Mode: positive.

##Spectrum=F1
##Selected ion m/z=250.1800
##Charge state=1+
55.0547; 15 = C4H7+
59.0495; 3 = C3H7O+
83.0493; 8 = C5H7O+
84.0809; 1
101.0597; 25 = C5H9O2+
107.0491; 1
150.1277; 71 = C10H16N+
151.1312; 3
250.1800; 100 = C15H24NO2+ (precursor)
Result: Ion formula C15H24NO2+; adduct and structure open. Estimated probability 1.00. RT = 2.9 min

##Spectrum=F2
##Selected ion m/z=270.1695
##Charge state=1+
81.0698; 6 = C6H9+
84.0809; 21 = C5H10N+
86.0963; 5 = C5H12N+
110.0601; 7 = C6H8NO+
110.0962; 3
112.1122; 12 = C7H14N+
136.0757; 3
138.0913; 9 = C8H12NO+
156.1019; 5 = C8H14NO2+
173.1288; 5
206.1537; 5 = C13H20NO+ (loss of CH2O2 + H2O)
208.1327; 3
224.1639; 5 = C13H22NO2+ (loss of CH2O2)
227.2115; 3
234.1483; 6 = C14H20NO2+ (loss of 2 H2O)
252.1593; 100 = C14H22NO3+ (loss of H2O)
253.1640; 9
270.1697; 80 = C14H24NO4+ (precursor)
Result: Ion formula C14H24NO4+; adduct and structure open. Estimated probability 1.00. RT = 3.1 min.
Chance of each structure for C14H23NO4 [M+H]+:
- O=C(O)CCCCCCCC(=O)C=CC=NCCO: 14%
- CCCCCCCC(O)=C1C(=O)C(CCO)N=C1O (in silico): 3%
- something else: 83%

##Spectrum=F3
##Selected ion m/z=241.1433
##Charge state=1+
67.0544; 17 = C5H7+
79.0543; 18 = C6H7+
81.0700; 37 = C6H9+
93.0699; 24 = C7H9+
95.0853; 20 = C7H11+
107.0491; 51 = C7H7O+
111.0441; 19
121.0647; 87 = C8H9O+
135.1165; 18 = C10H15+
145.1010; 44 = C11H13+ (loss of C2H8O4)
159.1168; 58 = C12H15+ (loss of CH6O4)
169.1012; 39 = C13H13+ (loss of H8O4)
177.1273; 51 = C12H17O+ (loss of CH2O2 + H2O)
187.1116; 65 = C13H15O+ (loss of 3 H2O)
195.1375; 20 = C12H19O2+ (loss of CH2O2)
205.1222; 100 = C13H17O2+ (loss of 2 H2O)
223.1325; 32 = C13H19O3+ (loss of H2O)
241.1424; 73 = C13H21O4+ (precursor)
Result: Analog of Isolactarorufin (CC1(C)CC2C(C1)C(C)(O)C13CC1(COC3=O)C2O); mass difference -26.0157, -C2H2. Formula C13H20O4, [M+H]+. Treat the relationship as a lead only. RT = 3.0 min

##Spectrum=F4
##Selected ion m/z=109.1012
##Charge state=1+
55.0547; 7 = C4H7+ (loss of C4H6)
65.0388; 3
67.0545; 100 = C5H7+ (loss of C3H6)
68.0579; 2
69.0702; 4
79.0543; 5 = C6H7+ (loss of C2H6)
81.0700; 30 = C6H9+ (loss of C2H4)
87.0041; 4
107.0852; 4
109.1011; 88 = C8H13+ (precursor)
Result: Ion formula C8H13+; adduct and structure open. Estimated probability 1.00. RT = 3.0 min

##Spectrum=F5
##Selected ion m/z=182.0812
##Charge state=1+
79.0543; 6 = C6H7+
81.0700; 4 = C6H9+
93.0698; 12 = C7H9+ (loss of C2H3NO3)
107.0855; 4 = C8H11+ (loss of CHNO3)
119.0854; 3
121.1010; 26
122.1045; 6
135.1172; 5
136.0756; 98 = C8H10NO+ (loss of CH2O2)
145.1013; 3
163.1120; 9
164.0706; 100 = C9H10NO2+ (loss of H2O)
165.0740; 5
Result: Level 3: related to the [M+H-H2O]+ ion of 3,4-dihydroxyphenylglycol, OCC(O)c1ccc(O)c(O)c1, with +CH3N (+29.0265 Da). That gives C9H12NO3+. The formula is firmer than the structure. RT = 2.8 min

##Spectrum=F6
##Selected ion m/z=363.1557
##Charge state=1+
60.0448; 7 = C2H6NO+
70.0655; 4
84.0810; 15 = C5H10N+
86.0964; 5 = C5H12N+
124.0756; 6 = C7H10NO+
152.0706; 58 = C8H10NO2+
156.2063; 3
166.0863; 52 = C9H12NO2+
194.0811; 100 = C10H12NO3+
195.0853; 6
275.1388; 13 = C15H19N2O3+ (loss of C3H4O3)
303.1330; 7 = C16H19N2O4+ (loss of C2H4O2)
312.8303; 3
345.1434; 15 = C18H21N2O5+ (loss of H2O)
Result: Ion C18H23N2O6+, likely [M+H]+ of C18H22N2O6; structure open. Estimated probability 0.95. RT = 2.9 min

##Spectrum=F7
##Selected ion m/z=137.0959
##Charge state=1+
55.0183; 2 = C3H3O+ (loss of C6H10)
67.0545; 13 = C5H7+ (loss of C4H6O)
69.0337; 3 = C4H5O+ (loss of C5H8)
79.0544; 2 = C6H7+ (loss of C3H6O)
81.0335; 2 = C5H5O+ (loss of C4H8)
81.0700; 7 = C6H9+ (loss of C3H4O)
91.0541; 26 = C7H7+ (loss of C2H6O)
93.0698; 14 = C7H9+ (loss of C2H4O)
95.0490; 5 = C6H7O+ (loss of C3H6)
95.0854; 10 = C7H11+ (loss of C2H2O)
96.0442; 4
109.0645; 4 = C7H9O+ (loss of C2H4)
109.1011; 9 = C8H13+ (loss of CO)
110.0600; 1
114.9704; 4
119.0854; 24 = C9H11+ (loss of H2O)
120.0887; 1
137.0959; 100 = C9H13O+ (precursor)
Result: Ion formula C9H13O+; adduct and structure open. Estimated probability 1.00. RT = 2.8 min

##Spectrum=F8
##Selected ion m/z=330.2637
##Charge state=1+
69.0701; 1 = C5H9+
81.0700; 3 = C6H9+
86.0965; 2 = C5H12N+
95.0855; 3 = C7H11+
97.1010; 2 = C7H13+
130.1224; 7 = C7H16NO+
133.1011; 2 = C10H13+
140.1067; 2 = C8H14NO+
149.1322; 2 = C11H17+
156.1381; 1 = C9H18NO+
158.1175; 2 = C8H16NO2+
210.1483; 2
268.2267; 5 = C16H30NO2+ (loss of C2H6O2)
294.2421; 24 = C18H32NO2+ (loss of 2 H2O)
295.2459; 3
312.2525; 25 = C18H34NO3+ (loss of H2O)
313.2550; 3
330.2635; 100 = C18H36NO4+ (precursor)
Result: Ion C18H36NO4+, likely [M+H]+ of C18H35NO4; structure open. Estimated probability 0.83. RT = 3.1 min

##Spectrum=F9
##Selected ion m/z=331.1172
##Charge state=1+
81.0701; 3
84.0808; 5
121.0647; 3
123.0440; 17 = C7H7O2+
149.0597; 100 = C9H9O2+
150.0633; 5
161.0597; 5 = C10H9O2+
165.0545; 11 = C9H9O3+
225.0921; 3
294.2423; 13
295.0957; 10 = C18H15O4+ (loss of 2 H2O)
295.2457; 5
312.2521; 7
313.1062; 17 = C18H17O5+ (loss of H2O)
331.1182; 5 = C18H19O6+ (precursor)
Result: Ion C18H19O6+, likely [M+H]+ of C18H18O6; structure open. Estimated probability 0.97. RT = 3.0 min.
Chance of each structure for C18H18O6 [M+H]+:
- 3,4-bis[(3,4-dihydroxyphenyl)methyl]oxolan-2-one, O=C1OCC(Cc2ccc(O)c(O)c2)C1Cc1ccc(O)c(O)c1: 13%
- O=C1OCC(Cc2cc(O)cc(O)c2)C1Cc1cc(O)cc(O)c1 (in silico): 6%
- something else: 81%

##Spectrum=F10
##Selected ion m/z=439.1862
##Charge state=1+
70.0652; 3
72.0810; 35 = C4H10N+
84.0808; 3
169.0971; 3
201.0542; 100 = C12H9O3+
202.0574; 5
256.0600; 69 = C14H10NO4+
257.0620; 5
291.0641; 10 = C18H11O4+
298.1067; 28 = C17H16NO4+
309.1109; 3
315.1344; 5 = C17H19N2O4+
323.0907; 48 = C19H15O5+
324.0936; 4
394.1657; 4 = C23H24NO5+ (loss of CH3NO)
422.1592; 41 = C24H24NO6+ (loss of NH3)
423.1633; 5
439.1857; 78 = C24H27N2O6+ (precursor)
Result: Tentative composition C24H27N2O6+. Estimated probability 0.88. RT = 3.0 min

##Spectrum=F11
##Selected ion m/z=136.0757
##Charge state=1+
53.0391; 4 = C4H5+ (loss of C4H5NO)
67.0545; 6 = C5H7+ (loss of C3H3NO)
79.0544; 7 = C6H7+ (loss of C2H3NO)
81.0699; 7 = C6H9+ (loss of C2HNO)
91.0542; 21 = C7H7+ (loss of CH3NO)
93.0698; 16 = C7H9+ (loss of HNCO)
95.0491; 5 = C6H7O+ (loss of C2H3N)
95.0855; 4
107.0491; 2 = C7H7O+ (loss of CH3N)
107.0854; 16
108.0808; 7 = C7H10N+ (loss of CO)
108.0884; 3
109.0647; 2 = C7H9O+ (loss of HCN)
109.1013; 2
119.0492; 2 = C8H7O+ (loss of NH3)
122.0361; 2
126.0547; 7
136.0756; 100 = C8H10NO+ (precursor)
Result: Ion formula C8H10NO+; adduct and structure open. Estimated probability 1.00. RT = 3.1 min

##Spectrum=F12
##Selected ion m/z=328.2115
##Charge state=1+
55.0547; 11 = C4H7+
81.0698; 6 = C6H9+
84.0807; 9 = C5H10N+
93.0697; 6 = C7H9+
97.0645; 7 = C6H9O+
98.0599; 7 = C5H8NO+
100.0755; 22 = C5H10NO+
101.0596; 17 = C5H9O2+
116.0705; 7 = C5H10NO2+
118.0858; 6 = C5H12NO2+
123.0789; 14
142.0865; 5 = C7H12NO2+
149.0959; 7 = C10H13O+
184.1327; 6 = C10H18NO2+
210.1485; 8 = C12H20NO2+
284.1846; 14 = C15H26NO4+ (loss of C2H4O)
310.2013; 14 = C17H28NO4+ (loss of H2O)
328.2114; 100 = C17H30NO5+ (precursor)
Result: Ion formula C17H30NO5+; adduct and structure open. Estimated probability 0.92. RT = 2.8 min

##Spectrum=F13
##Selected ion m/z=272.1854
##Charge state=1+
62.0604; 33 = C2H8NO+
70.0654; 2
81.0702; 5 = C6H9+
84.0811; 7 = C5H10N+
91.0545; 5 = C7H7+
98.0604; 2
105.0702; 2
119.0860; 3
131.0862; 5 = C10H11+
133.1013; 4 = C10H13+
147.1169; 12 = C11H15+
157.1015; 6 = C12H13+
175.1120; 9 = C12H15O+ (loss of C2H11NO3)
193.1227; 6 = C12H17O2+ (loss of C2H9NO2)
236.1642; 36 = C14H22NO2+ (loss of 2 H2O)
254.1747; 100 = C14H24NO3+ (loss of H2O)
255.1785; 6
272.1860; 36 = C14H26NO4+ (precursor)
Result: Ion C14H26NO4+, likely [M+H]+ of C14H25NO4; structure open. Estimated probability 0.73. RT = 3.0 min

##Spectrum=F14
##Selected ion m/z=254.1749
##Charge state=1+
55.0184; 2 = C3H3O+
55.0547; 3 = C4H7+
62.0604; 3 = C2H8NO+
67.0545; 2 = C5H7+
81.0701; 5 = C6H9+
82.0654; 2 = C5H8N+
84.0808; 9 = C5H10N+
98.0598; 5 = C5H8NO+
105.0698; 4 = C8H9+
107.0857; 2 = C8H11+
111.0436; 2 = C6H7O2+
119.0858; 3 = C9H11+
133.1014; 3 = C10H13+
147.1165; 3 = C11H15+
187.8167; 2
200.1284; 2 = C10H18NO3+ (loss of C4H6)
236.1644; 56 = C14H22NO2+ (loss of H2O)
254.1744; 100 = C14H24NO3+ (precursor)
Result: Ion formula C14H24NO3+; adduct and structure open. Estimated probability 0.99. RT = 3.0 min

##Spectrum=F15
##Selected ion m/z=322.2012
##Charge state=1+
55.0547; 10 = C4H7+
59.0496; 1
83.0493; 5 = C5H7O+
101.0597; 17 = C5H9O2+
106.0649; 1
120.0807; 1
176.1431; 3 = C12H18N+
204.1382; 37 = C13H18NO+
205.1422; 2
222.1488; 28 = C13H20NO2+
223.1516; 2
322.2009; 100 = C18H28NO4+ (precursor)
Result: Ion formula C18H28NO4+; adduct and structure open. Estimated probability 1.00. RT = 2.8 min

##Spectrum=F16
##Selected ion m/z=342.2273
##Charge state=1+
70.0655; 32 = C4H8N+
84.0809; 28 = C5H10N+
86.0966; 4 = C5H12N+
101.0602; 4 = C5H9O2+
107.0491; 6 = C7H7O+
107.0855; 7 = C8H11+
128.0706; 13 = C6H10NO2+
130.0865; 13 = C6H12NO2+
138.0911; 6 = C8H12NO+
156.1018; 5 = C8H14NO2+
259.0851; 5
264.1953; 15 = C16H26NO2+ (loss of C2H6O3)
279.1010; 13
282.2074; 13 = C16H28NO3+ (loss of C2H4O2)
294.8400; 4
301.0947; 6
324.2173; 51 = C18H30NO4+ (loss of H2O)
342.2283; 100 = C18H32NO5+ (precursor)
Result: Ion formula C18H32NO5+; adduct and structure open. Estimated probability 0.98. RT = 2.9 min

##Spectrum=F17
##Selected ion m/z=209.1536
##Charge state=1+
67.0545; 19 = C5H7+
69.0702; 19 = C5H9+
79.0544; 24 = C6H7+
81.0699; 31 = C6H9+
83.0857; 21 = C6H11+
93.0699; 58 = C7H9+
95.0855; 40 = C7H11+
107.0855; 98 = C8H11+
111.0440; 19 = C6H7O2+ (loss of C7H14)
121.1010; 51 = C9H13+ (loss of C4H8O2)
125.0594; 22 = C7H9O2+ (loss of C6H12)
135.1167; 31 = C10H15+ (loss of C3H6O2)
139.0747; 20 = C8H11O2+ (loss of C5H10)
145.1010; 24 = C11H13+ (loss of C2H8O2)
149.0959; 19 = C10H13O+ (loss of C3H8O)
163.1113; 23 = C11H15O+ (loss of C2H6O)
163.1481; 100 = C12H19+ (loss of CH2O2)
209.1528; 25 = C13H21O2+ (precursor)
Result: Ion formula C13H21O2+; adduct and structure open. Estimated probability 1.00. RT = 2.9 min

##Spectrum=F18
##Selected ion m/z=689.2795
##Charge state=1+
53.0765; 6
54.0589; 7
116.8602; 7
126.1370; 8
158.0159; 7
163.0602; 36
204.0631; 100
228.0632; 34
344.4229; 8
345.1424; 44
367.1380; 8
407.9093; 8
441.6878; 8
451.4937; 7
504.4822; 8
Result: No confident match or formula. RT = 3.1 min

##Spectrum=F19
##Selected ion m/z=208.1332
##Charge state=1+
55.0547; 13 = C4H7+
83.0493; 9 = C5H7O+
84.9597; 12
91.0541; 7 = C7H7+
93.0699; 5 = C7H9+
101.0598; 15 = C5H9O2+
105.0699; 6 = C8H9+
107.0490; 3 = C7H7O+
108.0807; 54 = C7H10N+
119.0488; 5 = C8H7O+ (loss of C4H11NO)
122.0961; 13 = C8H12N+ (loss of C4H6O2)
145.1010; 3 = C11H13+ (loss of CH5NO2)
147.0443; 3
147.1164; 6 = C11H15+ (loss of CH3NO2)
149.0594; 10 = C9H9O2+ (loss of C3H9N)
161.0960; 9 = C11H13O+ (loss of CH5NO)
162.0549; 9
208.1331; 100 = C12H18NO2+ (precursor)
Result: Ion formula C12H18NO2+; adduct and structure open. Estimated probability 0.91. RT = 3.1 min

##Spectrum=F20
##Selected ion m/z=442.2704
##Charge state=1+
68.8930; 4
70.0654; 23 = C4H8N+
72.0810; 58 = C4H10N+
84.0808; 19 = C5H10N+
107.0491; 30 = C7H7O+
107.1375; 4
112.1127; 5 = C7H14N+
205.1344; 7 = C12H17N2O+
206.1174; 100 = C12H16NO2+
240.1110; 5
243.1174; 6 = C19H15+
276.2065; 7 = C16H26N3O+
294.2165; 6 = C16H28N3O2+
439.5150; 6
442.2720; 67 = C25H36N3O4+ (precursor)
Result: Ion C25H36N3O4+, likely [M+H]+ of C25H35N3O4; structure open. Estimated probability 0.95. RT = 2.8 min.
Chance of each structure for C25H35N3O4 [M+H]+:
- NCCCCN(CCCNC(=O)CCc1ccc(O)cc1)C(=O)CCc1ccc(O)cc1 (in silico): 17%
- O=C(CCc1ccc(O)cc1)NCCCCNCCCNC(=O)CCc1ccc(O)cc1 (in silico): 3%
- something else: 80%

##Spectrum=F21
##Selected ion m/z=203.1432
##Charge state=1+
105.0699; 3
119.0855; 53 = C9H11+ (loss of C5H8O)
133.0646; 4 = C9H9O+ (loss of C5H10)
133.1008; 4 = C10H13+ (loss of C4H6O)
143.0853; 3
145.1008; 3
157.1012; 6 = C12H13+ (loss of C2H6O)
159.1168; 100 = C12H15+ (loss of C2H4O)
160.1202; 6
161.0962; 2
175.1482; 2
185.1324; 8 = C14H17+ (loss of H2O)
203.1429; 37 = C14H19O+ (precursor)
Result: Ion formula C14H19O+; adduct and structure open. Estimated probability 0.99. RT = 3.0 min

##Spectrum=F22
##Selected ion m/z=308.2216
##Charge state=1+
55.0546; 2 = C4H7+
58.0655; 11 = C3H8N+
59.0495; 8 = C3H7O+
72.0810; 3 = C4H10N+
84.0808; 8 = C5H10N+
87.0438; 3 = C4H7O2+
101.0592; 3 = C5H9O2+
107.0488; 3 = C7H7O+
107.0853; 3 = C8H11+
133.1008; 3 = C10H13+
136.0617; 7
195.1372; 3 = C12H19O2+
204.1385; 11 = C13H18NO+
209.1283; 4
222.1488; 7 = C13H20NO2+ (loss of C5H10O)
264.1945; 2
290.2112; 2 = C18H28NO2+ (loss of H2O)
308.2214; 100 = C18H30NO3+ (precursor)
Result: Ion formula C18H30NO3+; adduct and structure open. Estimated probability 0.98. RT = 2.8 min

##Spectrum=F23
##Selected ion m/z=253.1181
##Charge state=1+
55.0547; 6 = C4H7+
67.0544; 4 = C5H7+
70.0651; 4
81.0703; 5 = C6H9+
107.0488; 4
110.0711; 4
119.0861; 4
124.0753; 7 = C7H10NO+
147.1167; 4
152.1076; 6 = C9H14NO+
153.1384; 4
161.1078; 5 = C10H13N2+ (loss of C2H4O4)
194.0270; 7
206.8130; 3
207.1142; 13
235.1076; 100 = C12H15N2O3+ (loss of H2O)
235.1296; 6
253.1189; 17 = C12H17N2O4+ (precursor)
Result: Ion C12H17N2O4+, likely [M+H]+ of C12H16N2O4; structure open. Estimated probability 0.71. RT = 2.8 min.
Chance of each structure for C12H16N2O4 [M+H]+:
- 3-ethyl-2,5-pyrazinedipropanoic acid, CCc1nc(CCC(=O)O)cnc1CCC(=O)O: 44%
- Cc1nc(CCC(=O)O)c(C)nc1CCC(=O)O: 7%
- O=C(O)CCCc1cnc(CCCC(=O)O)cn1 (in silico): 4%
- something else: 45%

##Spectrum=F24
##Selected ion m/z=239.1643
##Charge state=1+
69.0338; 38 = C4H5O+
81.0700; 20 = C6H9+
95.0858; 13 = C7H11+
97.0647; 12 = C6H9O+
105.0701; 8 = C8H9+
107.0854; 11 = C8H11+
109.1012; 12 = C8H13+
119.0854; 16 = C9H11+
123.0803; 47 = C8H11O+
133.1012; 9 = C10H13+
135.1168; 12 = C10H15+
137.0962; 15 = C9H13O+
161.1325; 9 = C12H17+ (loss of C2H6O3)
175.1479; 37 = C13H19+ (loss of CH2O2 + H2O)
179.1066; 100 = C11H15O2+ (loss of C3H8O)
193.1584; 56 = C13H21O+ (loss of CH2O2)
221.1531; 19 = C14H21O2+ (loss of H2O)
239.1641; 10 = C14H23O3+ (precursor)
Result: Ion C14H23O3+, likely [M+H]+ of C14H22O3; structure open. Estimated probability 0.94. RT = 2.9 min

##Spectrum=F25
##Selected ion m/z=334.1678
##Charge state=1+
61.0110; 4 = C2H5S+
70.0654; 14 = C4H8N+
84.0809; 12 = C5H10N+
86.0965; 5 = C5H12N+
93.0699; 4
95.0606; 5
112.0871; 7
133.0315; 40 = C5H9O2S+
194.1537; 14 = C12H20NO+
196.1332; 4
222.1496; 29 = C13H20NO2+
240.1596; 100 = C13H22NO3+ (loss of C2H6O2S)
241.1615; 5
270.1523; 5 = C14H24NO2S+ (loss of CH2O2 + H2O)
271.1686; 5
288.1628; 47 = C14H26NO3S+ (loss of CH2O2)
316.1886; 4
334.1673; 41 = C15H28NO5S+ (precursor)
Result: Ion C15H28NO5S+, likely [M+H]+ of C15H27NO5S; structure open. Estimated probability 0.94. RT = 2.9 min.
Chance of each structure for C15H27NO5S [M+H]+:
- CSCCC(NC(=O)CCCCCCCCC(=O)O)C(=O)O (in silico): 20%
- something else: 80%

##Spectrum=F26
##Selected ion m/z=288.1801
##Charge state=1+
84.0807; 2
100.0756; 3
101.0596; 12 = C5H9O2+
126.0912; 4 = C7H12NO+
128.0705; 100 = C6H10NO2+
129.0737; 2
138.0547; 3
140.0707; 2
150.0911; 3
156.0654; 56 = C7H10NO3+
157.0685; 2
174.0759; 52 = C7H12NO4+
242.1752; 3
288.1800; 12 = C14H26NO5+ (precursor)
Result: Ion C14H26NO5+, likely [M+H]+ of C14H25NO5; structure open. Likely class: Carboxylic acids and derivatives. Estimated probability 0.90. RT = 2.7 min

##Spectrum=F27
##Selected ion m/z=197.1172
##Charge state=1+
67.0546; 4
81.0701; 7 = C6H9+
91.0542; 100 = C7H7+
93.0702; 9 = C7H9+
105.0701; 9 = C8H9+ (loss of C3H8O3)
107.0856; 25 = C8H11+ (loss of C3H6O3)
109.1015; 5 = C8H13+ (loss of C3H4O3)
119.0856; 8 = C9H11+ (loss of C2H6O3)
133.1010; 28 = C10H13+ (loss of CH2O2 + H2O)
135.1167; 28 = C10H15+ (loss of CH2O3)
137.0960; 4 = C9H13O+ (loss of C2H4O2)
151.1117; 3 = C10H15O+ (loss of CH2O2)
161.0962; 15 = C11H13O+ (loss of 2 H2O)
163.1361; 3
175.0282; 4
179.1066; 48 = C11H15O2+ (loss of H2O)
181.1020; 10
197.1178; 42 = C11H17O3+ (precursor)
Result: Tentative: Loliolide (C11H16O3, [M+H]+), CC1(C)CC(O)CC2(C)OC(=O)C=C12, or a close isomer. RT = 3.0 min

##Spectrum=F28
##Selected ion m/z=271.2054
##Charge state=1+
81.0701; 14 = C6H9+
84.0809; 17
93.0700; 7 = C7H9+
95.0855; 7 = C7H11+
105.0699; 7 = C8H9+
107.0854; 9 = C8H11+
131.0854; 7 = C10H11+
145.1012; 13 = C11H13+
147.1166; 9 = C11H15+
157.1008; 10 = C12H13+
159.1165; 26 = C12H15+
171.1166; 12 = C13H15+
189.1272; 9 = C13H17O+ (loss of C6H10)
197.1317; 14 = C15H17+ (loss of C4H10O)
213.1637; 7 = C16H21+ (loss of C3H6O)
227.1796; 7 = C17H23+ (loss of C2H4O)
253.1949; 54 = C19H25+ (loss of H2O)
271.2050; 100 = C19H27O+ (precursor)
Result: Formula only (level 4): ion C19H27O+; adduct uncertain. RT = 2.9 min

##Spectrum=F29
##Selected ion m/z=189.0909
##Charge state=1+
67.0544; 5 = C5H7+
79.0542; 4
91.0541; 18 = C7H7+ (loss of C5H6O2)
105.0698; 11 = C8H9+ (loss of C4H4O2)
117.0697; 11 = C9H9+ (loss of C3H4O2)
119.0853; 9 = C9H11+ (loss of C3H2O2)
128.0617; 8
133.0647; 7 = C9H9O+ (loss of C3H4O)
133.1010; 18 = C10H13+ (loss of C2O2)
143.0853; 32 = C11H11+ (loss of CH2O2)
145.1012; 9 = C11H13+ (loss of CO2)
147.0803; 10 = C10H11O+ (loss of C2H2O)
153.0697; 4
161.0960; 100 = C11H13O+ (loss of CO)
162.0548; 40
162.0993; 7
171.0803; 10 = C12H11O+ (loss of H2O)
189.0908; 64 = C12H13O2+ (precursor)
Result: Ion formula C12H13O2+; adduct and structure open. Estimated probability 1.00. RT = 2.7 min.
Chance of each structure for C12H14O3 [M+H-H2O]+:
- 7-(5-oxocyclopenten-1-yl)hept-5-ynoic acid, O=C(O)CCCC#CCC1=CCCC1=O: 7%
- 9-butylidene-8,10-dioxatricyclo[4.3.1.01,6]dec-4-en-7-one, CCCC=C1OC(=O)C23C=CCCC12O3: 3%
- something else: 90%

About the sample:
Source: Mus musculus
Mass spectrometer: Q Exactive
Preparation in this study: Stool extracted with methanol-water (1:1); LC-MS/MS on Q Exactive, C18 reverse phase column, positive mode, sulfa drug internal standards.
Latitude and longitude as deposited: 42.06 N, 87.67 W
Time: surgery
Method: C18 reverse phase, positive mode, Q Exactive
Material: stool
Sleep: ad libitum
Treatment: BBS (control)
Strain: C57BL/6N
Extract: methanol-water (1:1)
Project: ONR Primary - Stool
Accession: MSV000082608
